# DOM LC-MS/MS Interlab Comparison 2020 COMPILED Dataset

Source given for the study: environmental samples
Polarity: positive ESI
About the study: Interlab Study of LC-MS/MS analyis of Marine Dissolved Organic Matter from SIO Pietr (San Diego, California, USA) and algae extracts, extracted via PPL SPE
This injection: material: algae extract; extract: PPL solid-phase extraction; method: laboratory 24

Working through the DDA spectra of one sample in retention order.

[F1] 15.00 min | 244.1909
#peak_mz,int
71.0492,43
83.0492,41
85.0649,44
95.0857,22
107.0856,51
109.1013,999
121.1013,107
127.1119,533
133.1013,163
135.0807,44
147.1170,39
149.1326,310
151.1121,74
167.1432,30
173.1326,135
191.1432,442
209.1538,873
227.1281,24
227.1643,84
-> Ion formula C13H26NO3+; adduct and structure open.
Peaks: 71.0492: C4H7O+ | 83.0492: C5H7O+ | 85.0649: C5H9O+ | 107.0856: C8H11+ | 109.1013: C8H13+ | 127.1119: C8H15O+ | 133.1013: C10H13+ | 149.1326: C11H17+ (loss of C2H9NO3) | 151.1121: C10H15O+ (loss of C3H11NO2) | 173.1326: C13H17+ (loss of H9NO3) | 191.1432: C13H19O+ (loss of 2 H2O + NH3) | 209.1538: C13H21O2+ (loss of H2O + NH3) | 227.1643: C13H23O3+ (loss of NH3)

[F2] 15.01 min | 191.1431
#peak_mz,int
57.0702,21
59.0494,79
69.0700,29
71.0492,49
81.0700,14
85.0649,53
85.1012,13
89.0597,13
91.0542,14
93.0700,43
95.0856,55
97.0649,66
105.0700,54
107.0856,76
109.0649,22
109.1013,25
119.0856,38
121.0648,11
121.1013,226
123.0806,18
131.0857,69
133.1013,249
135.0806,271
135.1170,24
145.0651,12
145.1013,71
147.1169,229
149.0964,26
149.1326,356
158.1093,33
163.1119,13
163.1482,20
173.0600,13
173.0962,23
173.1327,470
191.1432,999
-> Ion formula C13H19O+; adduct and structure open. Co-elutes with F1, which gives this ion as a fragment: possibly formed in the source.
Peaks: 57.0702: C4H9+ | 59.0494: C3H7O+ | 69.0700: C5H9+ | 71.0492: C4H7O+ | 85.0649: C5H9O+ | 93.0700: C7H9+ (loss of C6H10O) | 95.0856: C7H11+ (loss of C6H8O) | 97.0649: C6H9O+ (loss of C7H10) | 105.0700: C8H9+ (loss of C5H10O) | 107.0856: C8H11+ (loss of C5H8O) | 109.0649: C7H9O+ (loss of C6H10) | 109.1013: C8H13+ (loss of C5H6O) | 119.0856: C9H11+ (loss of C4H8O) | 131.0857: C10H11+ (loss of C3H8O) | 133.1013: C10H13+ (loss of C3H6O) | 135.0806: C9H11O+ (loss of C4H8) | 135.1170: C10H15+ (loss of C3H4O) | 145.1013: C11H13+ (loss of C2H6O) | 147.1169: C11H15+ (loss of C2H4O) | 149.0964: C10H13O+ (loss of C3H6) | 149.1326: C11H17+ (loss of C2H2O) | 163.1482: C12H19+ (loss of CO) | 173.1327: C13H17+ (loss of H2O) | 191.1432: C13H19O+ precursor

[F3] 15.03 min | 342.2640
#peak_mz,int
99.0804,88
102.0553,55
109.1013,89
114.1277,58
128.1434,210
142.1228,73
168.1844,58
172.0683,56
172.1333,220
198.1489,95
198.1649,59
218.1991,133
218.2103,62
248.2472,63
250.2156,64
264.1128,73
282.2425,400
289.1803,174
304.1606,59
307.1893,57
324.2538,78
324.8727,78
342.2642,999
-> Ion formula C19H36NO4+; adduct and structure open.
Peaks: 99.0804: C6H11O+ | 102.0553: C4H8NO2+ | 109.1013: C8H13+ | 114.1277: C7H16N+ | 128.1434: C8H18N+ | 142.1228: C8H16NO+ | 172.1333: C9H18NO2+ | 198.1489: C11H20NO2+ | 282.2425: C17H32NO2+ (loss of C2H4O2) | 324.2538: C19H34NO3+ (loss of H2O) | 342.2642: C19H36NO4+ precursor

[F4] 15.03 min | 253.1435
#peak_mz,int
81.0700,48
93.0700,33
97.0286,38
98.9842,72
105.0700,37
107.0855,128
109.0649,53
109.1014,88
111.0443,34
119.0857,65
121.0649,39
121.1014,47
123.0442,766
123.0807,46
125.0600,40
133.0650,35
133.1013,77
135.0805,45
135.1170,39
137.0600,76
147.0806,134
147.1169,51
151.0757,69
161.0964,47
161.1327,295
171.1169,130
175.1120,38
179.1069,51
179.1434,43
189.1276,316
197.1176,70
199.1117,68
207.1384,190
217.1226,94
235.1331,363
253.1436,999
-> Ion formula C14H21O4+; adduct and structure open.
Peaks: 81.0700: C6H9+ | 93.0700: C7H9+ | 97.0286: C5H5O2+ | 105.0700: C8H9+ | 107.0855: C8H11+ | 109.0649: C7H9O+ | 109.1014: C8H13+ | 111.0443: C6H7O2+ | 119.0857: C9H11+ | 121.0649: C8H9O+ | 123.0442: C7H7O2+ | 123.0807: C8H11O+ | 125.0600: C7H9O2+ | 133.0650: C9H9O+ | 133.1013: C10H13+ | 135.0805: C9H11O+ | 135.1170: C10H15+ | 137.0600: C8H9O2+ | 147.0806: C10H11O+ | 147.1169: C11H15+ | 151.0757: C9H11O2+ | 161.0964: C11H13O+ (loss of C3H8O3) | 161.1327: C12H17+ (loss of C2H4O4) | 171.1169: C13H15+ (loss of CH6O4) | 175.1120: C12H15O+ (loss of C2H6O3) | 179.1069: C11H15O2+ (loss of C3H6O2) | 179.1434: C12H19O+ (loss of C2H2O3) | 189.1276: C13H17O+ (loss of CH2O2 + H2O) | 197.1176: C11H17O3+ (loss of C3H4O) | 199.1117: C14H15O+ (loss of 3 H2O) | 207.1384: C13H19O2+ (loss of CH2O2) | 217.1226: C14H17O2+ (loss of 2 H2O) | 235.1331: C14H19O3+ (loss of H2O) | 253.1436: C14H21O4+ precursor

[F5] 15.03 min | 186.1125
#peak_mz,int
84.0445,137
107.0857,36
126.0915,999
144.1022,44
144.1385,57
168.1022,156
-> Ion formula C9H16NO3+; adduct and structure open.
Peaks: 84.0445: C4H6NO+ | 126.0915: C7H12NO+ (loss of C2H4O2) | 144.1022: C7H14NO2+ (loss of C2H2O) | 168.1022: C9H14NO2+ (loss of H2O)

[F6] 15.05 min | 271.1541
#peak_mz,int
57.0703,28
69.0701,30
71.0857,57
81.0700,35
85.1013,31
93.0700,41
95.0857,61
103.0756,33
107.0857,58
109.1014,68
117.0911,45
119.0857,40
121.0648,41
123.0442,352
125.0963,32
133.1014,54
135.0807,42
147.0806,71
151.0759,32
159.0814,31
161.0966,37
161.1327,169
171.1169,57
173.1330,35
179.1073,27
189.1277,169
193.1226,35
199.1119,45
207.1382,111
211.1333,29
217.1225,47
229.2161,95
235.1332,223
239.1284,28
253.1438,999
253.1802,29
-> Ion C14H23O5+, likely [M+H]+ of C14H22O5; structure open.
Peaks: 71.0857: C5H11+ | 93.0700: C7H9+ | 95.0857: C7H11+ | 107.0857: C8H11+ | 109.1014: C8H13+ | 117.0911: C6H13O2+ | 119.0857: C9H11+ | 121.0648: C8H9O+ | 123.0442: C7H7O2+ | 133.1014: C10H13+ | 135.0807: C9H11O+ | 147.0806: C10H11O+ | 161.1327: C12H17+ | 171.1169: C13H15+ | 189.1277: C13H17O+ (loss of CH6O4) | 199.1119: C14H15O+ (loss of H8O4) | 207.1382: C13H19O2+ (loss of CH2O2 + H2O) | 217.1225: C14H17O2+ (loss of 3 H2O) | 235.1332: C14H19O3+ (loss of 2 H2O) | 253.1438: C14H21O4+ (loss of H2O)

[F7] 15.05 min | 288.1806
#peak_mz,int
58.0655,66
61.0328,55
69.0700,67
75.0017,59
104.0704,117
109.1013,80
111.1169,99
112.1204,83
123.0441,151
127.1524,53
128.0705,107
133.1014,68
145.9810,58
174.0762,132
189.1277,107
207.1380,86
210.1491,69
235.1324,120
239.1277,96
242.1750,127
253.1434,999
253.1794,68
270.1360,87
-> Ion formula C14H26NO5+; adduct and structure open.
Peaks: 69.0700: C5H9+ | 109.1013: C8H13+ | 111.1169: C8H15+ | 123.0441: C7H7O2+ | 133.1014: C10H13+ | 174.0762: C7H12NO4+ | 189.1277: C13H17O+ (loss of CH9NO4) | 207.1380: C13H19O2+ (loss of CH7NO3) | 210.1491: C12H20NO2+ (loss of C2H6O3) | 235.1324: C14H19O3+ (loss of 2 H2O + NH3) | 239.1277: C13H19O4+ (loss of CH7NO) | 242.1750: C13H24NO3+ (loss of CH2O2) | 253.1434: C14H21O4+ (loss of H2O + NH3)

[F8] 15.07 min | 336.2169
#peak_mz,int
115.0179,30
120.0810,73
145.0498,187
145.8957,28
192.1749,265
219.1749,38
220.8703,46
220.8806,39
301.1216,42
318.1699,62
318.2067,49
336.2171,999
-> Tentative composition C19H30NO4+.
Peaks: 120.0810: C8H10N+ | 145.0498: C6H9O4+ | 192.1749: C13H22N+ | 219.1749: C15H23O+ | 318.2067: C19H28NO3+ (loss of H2O) | 336.2171: C19H30NO4+ precursor

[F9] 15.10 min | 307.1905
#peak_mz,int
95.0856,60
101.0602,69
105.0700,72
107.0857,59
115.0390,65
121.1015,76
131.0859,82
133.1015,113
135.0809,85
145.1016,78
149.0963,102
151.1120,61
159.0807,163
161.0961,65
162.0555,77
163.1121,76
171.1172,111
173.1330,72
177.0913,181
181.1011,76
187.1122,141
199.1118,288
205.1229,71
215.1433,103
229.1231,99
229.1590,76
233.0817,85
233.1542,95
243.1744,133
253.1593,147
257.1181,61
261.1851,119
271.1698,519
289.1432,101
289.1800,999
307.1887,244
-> Ion formula C18H27O4+; adduct and structure open.
Peaks: 95.0856: C7H11+ | 101.0602: C5H9O2+ | 105.0700: C8H9+ | 107.0857: C8H11+ | 115.0390: C5H7O3+ | 131.0859: C10H11+ | 133.1015: C10H13+ | 135.0809: C9H11O+ | 145.1016: C11H13+ | 149.0963: C10H13O+ | 151.1120: C10H15O+ | 159.0807: C11H11O+ | 161.0961: C11H13O+ | 163.1121: C11H15O+ | 171.1172: C13H15+ | 173.1330: C13H17+ | 177.0913: C11H13O2+ | 187.1122: C13H15O+ | 205.1229: C13H17O2+ | 215.1433: C15H19O+ (loss of C3H8O3) | 229.1231: C15H17O2+ (loss of C3H10O2) | 229.1590: C16H21O+ (loss of C2H6O3) | 233.1542: C15H21O2+ (loss of C3H6O2) | 243.1744: C17H23O+ (loss of CH2O2 + H2O) | 253.1593: C18H21O+ (loss of 3 H2O) | 261.1851: C17H25O2+ (loss of CH2O2) | 271.1698: C18H23O2+ (loss of 2 H2O) | 289.1800: C18H25O3+ (loss of H2O) | 307.1887: C18H27O4+ precursor

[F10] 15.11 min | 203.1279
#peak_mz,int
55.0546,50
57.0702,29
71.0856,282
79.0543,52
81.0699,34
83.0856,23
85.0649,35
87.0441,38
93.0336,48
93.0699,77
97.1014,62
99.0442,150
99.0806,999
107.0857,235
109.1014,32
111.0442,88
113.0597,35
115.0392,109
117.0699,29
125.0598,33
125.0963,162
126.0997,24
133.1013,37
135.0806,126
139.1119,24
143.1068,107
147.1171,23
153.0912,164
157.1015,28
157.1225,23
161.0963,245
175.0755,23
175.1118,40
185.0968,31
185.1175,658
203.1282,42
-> Ion C10H19O4+, likely [M+H]+ of C10H18O4; structure open.
Peaks: 55.0546: C4H7+ | 71.0856: C5H11+ | 79.0543: C6H7+ | 93.0336: C6H5O+ | 93.0699: C7H9+ | 97.1014: C7H13+ | 99.0442: C5H7O2+ | 99.0806: C6H11O+ | 107.0857: C8H11+ (loss of C2H8O4) | 111.0442: C6H7O2+ (loss of C4H12O2) | 115.0392: C5H7O3+ (loss of C5H12O) | 125.0963: C8H13O+ (loss of C2H6O3) | 135.0806: C9H11O+ (loss of CH8O3) | 143.1068: C8H15O2+ (loss of C2H4O2) | 153.0912: C9H13O2+ (loss of CH6O2) | 185.1175: C10H17O3+ (loss of H2O) | 203.1282: C10H19O4+ precursor

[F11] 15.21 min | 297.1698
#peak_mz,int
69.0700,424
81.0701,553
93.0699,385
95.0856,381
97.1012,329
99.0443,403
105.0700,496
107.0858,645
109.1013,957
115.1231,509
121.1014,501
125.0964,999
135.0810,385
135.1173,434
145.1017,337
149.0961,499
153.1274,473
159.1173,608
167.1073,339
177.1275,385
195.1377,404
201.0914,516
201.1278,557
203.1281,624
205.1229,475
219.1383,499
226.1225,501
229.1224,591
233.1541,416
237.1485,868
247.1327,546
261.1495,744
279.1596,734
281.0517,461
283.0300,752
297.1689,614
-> Ion formula C16H25O5+; adduct and structure open.
Peaks: 69.0700: C5H9+ | 81.0701: C6H9+ | 93.0699: C7H9+ | 95.0856: C7H11+ | 97.1012: C7H13+ | 99.0443: C5H7O2+ | 105.0700: C8H9+ | 107.0858: C8H11+ | 109.1013: C8H13+ | 125.0964: C8H13O+ | 135.0810: C9H11O+ | 135.1173: C10H15+ | 145.1017: C11H13+ | 149.0961: C10H13O+ | 153.1274: C10H17O+ | 159.1173: C12H15+ | 167.1073: C10H15O2+ | 177.1275: C12H17O+ | 195.1377: C12H19O2+ | 201.0914: C13H13O2+ (loss of C3H12O3) | 201.1278: C14H17O+ (loss of C2H8O4) | 203.1281: C10H19O4+ (loss of C6H6O) | 205.1229: C13H17O2+ (loss of C3H8O3) | 219.1383: C14H19O2+ (loss of C2H6O3) | 229.1224: C15H17O2+ (loss of CH8O3) | 233.1541: C15H21O2+ (loss of CH2O2 + H2O) | 237.1485: C14H21O3+ (loss of C2H4O2) | 247.1327: C15H19O3+ (loss of CH6O2) | 261.1495: C16H21O3+ (loss of 2 H2O) | 279.1596: C16H23O4+ (loss of H2O) | 297.1689: C16H25O5+ precursor

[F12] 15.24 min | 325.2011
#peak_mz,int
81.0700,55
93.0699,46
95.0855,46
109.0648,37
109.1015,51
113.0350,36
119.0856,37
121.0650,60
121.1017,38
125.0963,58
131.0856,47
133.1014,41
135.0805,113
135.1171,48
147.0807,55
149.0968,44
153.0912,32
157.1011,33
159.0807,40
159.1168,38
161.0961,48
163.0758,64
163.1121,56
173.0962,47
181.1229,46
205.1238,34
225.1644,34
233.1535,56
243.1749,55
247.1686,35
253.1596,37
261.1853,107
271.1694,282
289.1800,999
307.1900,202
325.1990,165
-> Ion C18H29O5+, likely [M+H]+ of C18H28O5; structure open.
Peaks: 81.0700: C6H9+ | 93.0699: C7H9+ | 95.0855: C7H11+ | 109.1015: C8H13+ | 121.0650: C8H9O+ | 125.0963: C8H13O+ | 131.0856: C10H11+ | 133.1014: C10H13+ | 135.0805: C9H11O+ | 135.1171: C10H15+ | 147.0807: C10H11O+ | 149.0968: C10H13O+ | 161.0961: C11H13O+ | 163.0758: C10H11O2+ | 163.1121: C11H15O+ | 173.0962: C12H13O+ | 181.1229: C11H17O2+ | 233.1535: C15H21O2+ (loss of C3H8O3) | 243.1749: C17H23O+ (loss of CH6O4) | 261.1853: C17H25O2+ (loss of CH2O2 + H2O) | 271.1694: C18H23O2+ (loss of 3 H2O) | 289.1800: C18H25O3+ (loss of 2 H2O) | 307.1900: C18H27O4+ (loss of H2O) | 325.1990: C18H29O5+ precursor

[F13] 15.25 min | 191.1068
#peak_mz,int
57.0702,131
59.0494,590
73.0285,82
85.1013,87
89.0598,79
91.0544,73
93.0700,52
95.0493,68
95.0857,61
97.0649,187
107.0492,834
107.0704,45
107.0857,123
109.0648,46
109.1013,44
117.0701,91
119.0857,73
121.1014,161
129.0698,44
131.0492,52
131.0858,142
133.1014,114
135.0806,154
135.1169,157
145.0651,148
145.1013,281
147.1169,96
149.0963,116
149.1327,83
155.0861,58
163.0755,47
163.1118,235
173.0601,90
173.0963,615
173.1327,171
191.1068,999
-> Ion formula C12H15O2+; adduct and structure open.
Peaks: 57.0702: C4H9+ | 59.0494: C3H7O+ | 73.0285: C3H5O2+ | 91.0544: C7H7+ | 93.0700: C7H9+ (loss of C5H6O2) | 95.0493: C6H7O+ (loss of C6H8O) | 95.0857: C7H11+ (loss of C5H4O2) | 97.0649: C6H9O+ (loss of C6H6O) | 107.0492: C7H7O+ (loss of C5H8O) | 107.0857: C8H11+ (loss of C4H4O2) | 109.0648: C7H9O+ (loss of C5H6O) | 109.1013: C8H13+ (loss of C4H2O2) | 117.0701: C9H9+ (loss of C3H6O2) | 119.0857: C9H11+ (loss of C3H4O2) | 129.0698: C10H9+ (loss of C2H6O2) | 131.0492: C9H7O+ (loss of C3H8O) | 131.0858: C10H11+ (loss of C2H4O2) | 133.1014: C10H13+ (loss of C2H2O2) | 135.0806: C9H11O+ (loss of C3H4O) | 135.1169: C10H15+ (loss of C2O2) | 145.0651: C10H9O+ (loss of C2H6O) | 145.1013: C11H13+ (loss of CH2O2) | 147.1169: C11H15+ (loss of CO2) | 149.0963: C10H13O+ (loss of C2H2O) | 155.0861: C12H11+ (loss of 2 H2O) | 163.0755: C10H11O2+ (loss of C2H4) | 163.1118: C11H15O+ (loss of CO) | 173.0963: C12H13O+ (loss of H2O) | 191.1068: C12H15O2+ precursor

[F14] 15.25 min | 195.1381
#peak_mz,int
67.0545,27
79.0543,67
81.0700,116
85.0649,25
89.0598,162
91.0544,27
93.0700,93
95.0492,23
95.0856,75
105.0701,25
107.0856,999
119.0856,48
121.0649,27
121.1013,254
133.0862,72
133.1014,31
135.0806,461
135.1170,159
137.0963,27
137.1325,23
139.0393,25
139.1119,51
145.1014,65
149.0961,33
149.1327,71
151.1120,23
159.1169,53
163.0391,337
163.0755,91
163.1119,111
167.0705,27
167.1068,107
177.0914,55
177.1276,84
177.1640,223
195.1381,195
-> Ion formula C12H19O2+; adduct and structure open.
Peaks: 79.0543: C6H7+ | 81.0700: C6H9+ | 93.0700: C7H9+ | 95.0856: C7H11+ | 107.0856: C8H11+ (loss of C4H8O2) | 119.0856: C9H11+ (loss of C3H8O2) | 135.0806: C9H11O+ (loss of C3H8O) | 135.1170: C10H15+ (loss of C2H4O2) | 139.1119: C9H15O+ (loss of C3H4O) | 145.1014: C11H13+ (loss of CH6O2) | 149.1327: C11H17+ (loss of CH2O2) | 159.1169: C12H15+ (loss of 2 H2O) | 163.1119: C11H15O+ (loss of CH4O) | 167.1068: C10H15O2+ (loss of C2H4) | 177.1276: C12H17O+ (loss of H2O) | 195.1381: C12H19O2+ precursor

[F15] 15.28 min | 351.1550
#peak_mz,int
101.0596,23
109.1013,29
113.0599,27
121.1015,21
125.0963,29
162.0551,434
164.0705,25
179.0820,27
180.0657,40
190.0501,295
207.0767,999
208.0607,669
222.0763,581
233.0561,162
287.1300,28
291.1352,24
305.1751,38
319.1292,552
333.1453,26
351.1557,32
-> Tentative composition C17H23N2O6+.
Peaks: 162.0551: C9H8NO2+ | 190.0501: C10H8NO3+ | 207.0767: C10H11N2O3+ | 208.0607: C10H10NO4+ | 222.0763: C11H12NO4+ | 233.0561: C11H9N2O4+ | 319.1292: C16H19N2O5+ (loss of CH4O) | 351.1557: C17H23N2O6+ precursor

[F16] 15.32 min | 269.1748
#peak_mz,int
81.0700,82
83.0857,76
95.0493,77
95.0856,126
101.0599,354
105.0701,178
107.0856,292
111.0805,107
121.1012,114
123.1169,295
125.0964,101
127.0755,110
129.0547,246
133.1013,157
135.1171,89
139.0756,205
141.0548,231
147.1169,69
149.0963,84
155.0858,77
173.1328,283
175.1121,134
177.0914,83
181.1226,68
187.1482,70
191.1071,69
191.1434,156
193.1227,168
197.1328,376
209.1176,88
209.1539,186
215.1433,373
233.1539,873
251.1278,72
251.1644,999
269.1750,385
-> Ion formula C15H25O4+; adduct and structure open.
Peaks: 81.0700: C6H9+ | 83.0857: C6H11+ | 95.0493: C6H7O+ | 95.0856: C7H11+ | 101.0599: C5H9O2+ | 105.0701: C8H9+ | 107.0856: C8H11+ | 111.0805: C7H11O+ | 123.1169: C9H15+ | 125.0964: C8H13O+ | 127.0755: C7H11O2+ | 129.0547: C6H9O3+ | 133.1013: C10H13+ | 135.1171: C10H15+ | 139.0756: C8H11O2+ | 141.0548: C7H9O3+ | 147.1169: C11H15+ | 149.0963: C10H13O+ | 155.0858: C12H11+ | 173.1328: C13H17+ (loss of C2H8O4) | 175.1121: C12H15O+ (loss of C3H10O3) | 181.1226: C11H17O2+ (loss of C4H8O2) | 187.1482: C14H19+ (loss of CH6O4) | 191.1071: C12H15O2+ (loss of C3H10O2) | 191.1434: C13H19O+ (loss of C2H6O3) | 193.1227: C12H17O2+ (loss of C3H8O2) | 197.1328: C15H17+ (loss of H8O4) | 209.1176: C12H17O3+ (loss of C3H8O) | 209.1539: C13H21O2+ (loss of C2H4O2) | 215.1433: C15H19O+ (loss of 3 H2O) | 233.1539: C15H21O2+ (loss of 2 H2O) | 251.1644: C15H23O3+ (loss of H2O) | 269.1750: C15H25O4+ precursor

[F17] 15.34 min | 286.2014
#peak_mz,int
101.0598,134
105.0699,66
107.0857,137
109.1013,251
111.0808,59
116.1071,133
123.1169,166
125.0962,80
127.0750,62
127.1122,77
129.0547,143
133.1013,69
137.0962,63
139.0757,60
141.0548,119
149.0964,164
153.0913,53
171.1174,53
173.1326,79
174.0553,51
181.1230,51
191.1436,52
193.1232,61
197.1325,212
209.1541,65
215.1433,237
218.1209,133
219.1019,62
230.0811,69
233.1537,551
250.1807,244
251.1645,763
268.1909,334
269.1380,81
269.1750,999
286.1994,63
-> Ion formula C15H28NO4+; adduct and structure open.
Peaks: 101.0598: C5H9O2+ | 105.0699: C8H9+ | 107.0857: C8H11+ | 109.1013: C8H13+ | 111.0808: C7H11O+ | 123.1169: C9H15+ | 125.0962: C8H13O+ | 127.0750: C7H11O2+ | 127.1122: C8H15O+ | 129.0547: C6H9O3+ | 133.1013: C10H13+ | 137.0962: C9H13O+ | 139.0757: C8H11O2+ | 141.0548: C7H9O3+ | 149.0964: C10H13O+ | 153.0913: C9H13O2+ | 171.1174: C13H15+ | 173.1326: C13H17+ | 181.1230: C11H17O2+ | 191.1436: C13H19O+ (loss of C2H9NO3) | 193.1232: C12H17O2+ (loss of C3H11NO2) | 197.1325: C15H17+ (loss of H11NO4) | 209.1541: C13H21O2+ (loss of C2H7NO2) | 215.1433: C15H19O+ (loss of H9NO3) | 233.1537: C15H21O2+ (loss of 2 H2O + NH3) | 250.1807: C15H24NO2+ (loss of 2 H2O) | 251.1645: C15H23O3+ (loss of H2O + NH3) | 268.1909: C15H26NO3+ (loss of H2O) | 269.1750: C15H25O4+ (loss of NH3) | 286.1994: C15H28NO4+ precursor

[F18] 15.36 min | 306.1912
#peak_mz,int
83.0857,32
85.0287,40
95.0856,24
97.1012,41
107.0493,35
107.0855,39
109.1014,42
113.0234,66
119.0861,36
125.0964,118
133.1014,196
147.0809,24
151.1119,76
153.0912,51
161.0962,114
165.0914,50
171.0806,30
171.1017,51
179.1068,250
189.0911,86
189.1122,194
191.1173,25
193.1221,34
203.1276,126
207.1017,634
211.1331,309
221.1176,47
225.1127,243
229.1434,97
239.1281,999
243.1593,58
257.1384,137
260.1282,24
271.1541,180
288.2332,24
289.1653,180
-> Ion formula C14H28NO6+; adduct and structure open.
Peaks: 85.0287: C4H5O2+ | 97.1012: C7H13+ | 109.1014: C8H13+ | 113.0234: C5H5O3+ | 125.0964: C8H13O+ | 133.1014: C10H13+ | 151.1119: C10H15O+ | 153.0912: C9H13O2+ | 161.0962: C11H13O+ | 165.0914: C10H13O2+ | 171.1017: C9H15O3+ | 179.1068: C11H15O2+ | 189.0911: C12H13O2+ | 189.1122: C9H17O4+ | 203.1276: C10H19O4+ | 207.1017: C12H15O3+ (loss of C2H13NO3) | 211.1331: C12H19O3+ (loss of C2H9NO3) | 221.1176: C13H17O3+ (loss of CH11NO3) | 225.1127: C12H17O4+ (loss of C2H11NO2) | 229.1434: C12H21O4+ (loss of C2H7NO2) | 239.1281: C13H19O4+ (loss of CH9NO2) | 243.1593: C13H23O4+ (loss of CH5NO2) | 257.1384: C13H21O5+ (loss of CH7NO) | 271.1541: C14H23O5+ (loss of H2O + NH3) | 289.1653: C14H25O6+ (loss of NH3)
